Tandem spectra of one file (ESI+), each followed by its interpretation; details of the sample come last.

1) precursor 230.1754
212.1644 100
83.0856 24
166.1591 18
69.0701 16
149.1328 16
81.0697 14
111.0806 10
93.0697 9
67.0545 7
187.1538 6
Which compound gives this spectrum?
Ion C12H24NO3+, likely [M+H]+ of C12H23NO3; structure open. tR 5.1 min.
Annotated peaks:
  212.1644 = C12H22NO2+ loss of H2O
  166.1591 = C11H20N+ loss of CH2O2 + H2O
  149.1328 = C11H17+ loss of CH7NO3
  111.0806 = C7H11O+
  93.0697 = C7H9+
  83.0856 = C6H11+
  81.0697 = C6H9+
  69.0701 = C5H9+
  67.0545 = C5H7+

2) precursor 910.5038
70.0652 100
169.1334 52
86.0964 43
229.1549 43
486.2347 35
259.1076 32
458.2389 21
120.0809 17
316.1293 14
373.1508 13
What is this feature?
Ion C45H68N9O11+, likely [M+H]+ of C45H67N9O11; structure open. Class: Polypeptides. tR 5.4 min.
Annotated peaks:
  316.1293 = C16H18N3O4+
  259.1076 = C14H15N2O3+
  229.1549 = C11H21N2O3+
  169.1334 = C9H17N2O+
  120.0809 = C8H10N+
  86.0964 = C5H12N+
  70.0652 = C4H8N+

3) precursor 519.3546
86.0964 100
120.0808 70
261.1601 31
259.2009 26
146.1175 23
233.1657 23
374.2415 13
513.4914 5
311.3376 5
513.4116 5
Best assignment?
Ion formula C28H47N4O5+; adduct and structure open. tR 5.5 min.
Annotated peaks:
  261.1601 = C15H21N2O2+
  259.2009 = C13H27N2O3+
  233.1657 = C14H21N2O+
  146.1175 = C7H16NO2+
  120.0808 = C8H10N+
  86.0964 = C5H12N+

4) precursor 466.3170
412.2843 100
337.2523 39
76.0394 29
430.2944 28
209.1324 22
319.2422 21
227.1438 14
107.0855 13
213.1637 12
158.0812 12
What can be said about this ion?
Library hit: glycocholic acid; C26H43NO6; [M+H]+; CC(CCC(=O)NCC(=O)O)C1CCC2C3C(O)CC4CC(O)CCC4(C)C3CC(O)C12C. Stereochemistry is not determined. Belongs to Lipids and lipid-like molecules / Steroids and steroid derivatives. tR 5.6 min.
Annotated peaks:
  430.2944 = C26H40NO4+ loss of 2 H2O
  412.2843 = C26H38NO3+ loss of 3 H2O
  337.2523 = C24H33O+
  319.2422 = C24H31+
  227.1438 = C16H19O+
  213.1637 = C16H21+
  209.1324 = C16H17+
  158.0812 = C7H12NO3+ from *C(C)CCC(=O)NCC(=O)O
  107.0855 = C8H11+
  76.0394 = C2H6NO2+

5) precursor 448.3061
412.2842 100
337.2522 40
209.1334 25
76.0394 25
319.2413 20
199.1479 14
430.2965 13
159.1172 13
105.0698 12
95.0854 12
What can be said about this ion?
Ion formula C26H42NO5+; adduct and structure open. Class: Steroids and steroid derivatives. tR 5.7 min.
Annotated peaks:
  430.2965 = C26H40NO4+ loss of H2O
  412.2842 = C26H38NO3+ loss of 2 H2O
  337.2522 = C24H33O+
  319.2413 = C24H31+
  209.1334 = C16H17+
  199.1479 = C15H19+
  159.1172 = C12H15+
  105.0698 = C8H9+
  95.0854 = C7H11+
  76.0394 = C2H6NO2+

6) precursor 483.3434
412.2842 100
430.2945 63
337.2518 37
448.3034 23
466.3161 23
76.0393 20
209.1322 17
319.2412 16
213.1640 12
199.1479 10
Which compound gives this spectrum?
[M+NH4]+ of C26H43NO6. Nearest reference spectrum glycocholic acid, CC(CCC(=O)NCC(=O)O)C1CCC2C3C(O)CC4CC(O)CCC4(C)C3CC(O)C12C; the fit is partial, so an isomer is as likely. Compound class: Lipids and lipid-like molecules / Steroids and steroid derivatives. tR 5.7 min.
Annotated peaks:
  430.2945 = C26H40NO4+ loss of 2 H2O + NH3
  412.2842 = C26H38NO3+ loss of H9NO3
  337.2518 = C24H33O+
  319.2412 = C24H31+
  213.1640 = C16H21+
  209.1322 = C16H17+
  199.1479 = C15H19+
  76.0393 = C2H6NO2+

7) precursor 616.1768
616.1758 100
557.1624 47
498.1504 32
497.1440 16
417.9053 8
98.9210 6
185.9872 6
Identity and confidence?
Not annotated. tR 6.1 min.

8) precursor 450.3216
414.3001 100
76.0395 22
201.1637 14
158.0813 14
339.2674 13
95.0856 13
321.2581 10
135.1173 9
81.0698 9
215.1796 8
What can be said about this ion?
C26H43NO5, [M+H]+: Glycoursodeoxycholic acid or an isomer (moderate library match). C1(O)CCC2(C)C(C1)CC(O)C1C2CCC2(C)C(C(C)CCC(=O)NCC(=O)O)CCC12 Ambiguous: glycodeoxycholic acid (CC(CCC(=O)NCC(=O)O)C1CCC2C3CCC4CC(O)CCC4(C)C3CC(O)C12C) fits too. Belongs to Lipids and lipid-like molecules > Steroids and steroid derivatives. tR 6.2 min.
Annotated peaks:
  414.3001 = C26H40NO3+ loss of 2 H2O
  339.2674 = C24H35O+
  321.2581 = C24H33+
  215.1796 = C16H23+
  201.1637 = C15H21+
  158.0813 = C7H12NO3+
  135.1173 = C10H15+
  95.0856 = C7H11+
  81.0698 = C6H9+
  76.0395 = C2H6NO2+

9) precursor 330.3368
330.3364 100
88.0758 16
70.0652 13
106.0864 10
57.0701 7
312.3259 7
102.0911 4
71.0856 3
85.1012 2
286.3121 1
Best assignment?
Level 3: related to the [M+H]+ ion of Lauryldiethanolamine, CCCCCCCCCCCCN(CCO)CCO, with +C4H8 (+56.0626 Da). Ion C20H44NO2+, neutral C20H43NO2. Probably C4H8 more (longer chain); the site is not known. tR 6.9 min.
Annotated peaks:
  330.3364 = precursor
  312.3259 = C20H42NO+ loss of H2O
  106.0864 = C4H12NO2+
  102.0911 = C5H12NO+
  88.0758 = C4H10NO+
  85.1012 = C6H13+
  71.0856 = C5H11+
  70.0652 = C4H8N+
  57.0701 = C4H9+

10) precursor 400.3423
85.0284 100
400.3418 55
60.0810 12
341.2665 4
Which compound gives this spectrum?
Ion formula C23H46NO4+; adduct and structure open. Class: Fatty Acyls. tR 7.1 min.
Annotated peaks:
  400.3418 = precursor
  85.0284 = C4H5O2+
  60.0810 = C3H10N+

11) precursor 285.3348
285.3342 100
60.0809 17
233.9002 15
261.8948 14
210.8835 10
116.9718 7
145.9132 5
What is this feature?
Unassigned. tR 7.2 min.

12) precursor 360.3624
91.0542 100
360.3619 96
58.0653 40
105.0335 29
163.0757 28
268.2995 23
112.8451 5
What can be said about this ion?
[M]+ of C25H46N: Cetalkonium, CCCCCCCCCCCCCCCC[N+](C)(C)Cc1ccccc1, or an isomer much like it. Class: Benzene and substituted derivatives. tR 7.4 min.
Annotated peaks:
  360.3619 = precursor
  268.2995 = C18H38N+ loss of C7H8
  91.0542 = C7H7+
  58.0653 = C3H8N+
Chance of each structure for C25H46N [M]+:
  Cetalkonium, CCCCCCCCCCCCCCCC[N+](C)(C)Cc1ccccc1 0.99
  none of these 0.01

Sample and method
Sample origin: Homo sapiens
MS platform: Q Exactive
Treatment: after Trikafta
Clinical group: cystic fibrosis
Dataset: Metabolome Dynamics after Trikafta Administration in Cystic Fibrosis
